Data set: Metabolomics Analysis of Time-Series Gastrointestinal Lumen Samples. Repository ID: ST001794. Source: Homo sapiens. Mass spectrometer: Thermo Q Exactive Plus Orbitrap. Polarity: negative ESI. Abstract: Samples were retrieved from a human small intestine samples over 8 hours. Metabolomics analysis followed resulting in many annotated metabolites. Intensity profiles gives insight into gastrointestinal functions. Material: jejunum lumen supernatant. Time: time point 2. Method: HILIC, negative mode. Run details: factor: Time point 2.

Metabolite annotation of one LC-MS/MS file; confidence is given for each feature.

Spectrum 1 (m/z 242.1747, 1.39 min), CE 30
181.158 22 C12H21O-
198.185 2 C12H24NO-
224.164 6 C13H22NO2-
225.148 34 C13H21O3-
225.174 1
242.175 100 C13H24NO3- precursor
ID: The ion is C13H24NO3-. Likely class: Fatty Acyls.

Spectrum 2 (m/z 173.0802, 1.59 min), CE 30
57.033 2 C3H5O-
83.049 3 C5H7O-
111.080 100 C7H11O-
128.877 9
129.091 7 C7H13O2-
136.861 16
138.859 4
154.945 4
173.080 60 C8H13O4- precursor
ID: [M-H]- of Suberic acid (C8H14O4); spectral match. O=C(O)CCCCCCC(=O)O In shorthand, FA 8:1;O2. Compound class: Lipids and lipid-like molecules / Fatty Acyls.

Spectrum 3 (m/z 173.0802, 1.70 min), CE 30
57.033 2 C3H5O-
83.048 4 C5H7O-
93.033 8
111.080 100 C7H11O-
129.090 5 C7H13O2-
136.861 6
173.080 58 C8H13O4- precursor
ID: C8H14O4, seen as [M-H]-. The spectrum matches Suberic acid, O=C(O)CCCCCCC(=O)O (MSI level 2). Class: Fatty Acyls.

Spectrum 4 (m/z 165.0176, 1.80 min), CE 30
121.028 100 C7H5O2-
165.018 12 C8H5O4- precursor
ID: Likely formula C8H6O4 ([M-H]-, ion C8H5O4-).

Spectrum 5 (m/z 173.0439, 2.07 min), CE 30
59.012 3
60.991 3
67.017 24 C4H3O-
71.012 4 C3H3O2-
93.033 100 C6H5O-
111.043 12 C6H7O2-
128.877 4
136.861 15
154.946 3
173.044 15 C7H9O5- precursor
ID: The ion is C7H9O5-.

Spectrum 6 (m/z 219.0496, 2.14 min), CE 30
83.048 78 C5H7O-
105.111 14
145.049 100 C6H9O4-
176.884 19
201.255 28
ID: The ion is C8H11O7-. Another ion of the same compound would help confirm this.

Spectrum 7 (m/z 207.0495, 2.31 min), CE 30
61.987 19
65.898 15
161.044 100 C6H9O5-
164.043 15
ID: The ion is C7H11O7-.

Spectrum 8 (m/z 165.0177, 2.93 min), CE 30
96.958 4
119.030 4
121.028 100 C7H5O2-
129.097 3
134.012 3
165.018 7 C8H5O4- precursor
ID: Likely formula C8H6O4 ([M-H]-, ion C8H5O4-).
Structure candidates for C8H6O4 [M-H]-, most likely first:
0.32 Terephthalic acid, O=C(O)c1ccc(C(=O)O)cc1
0.68 not listed
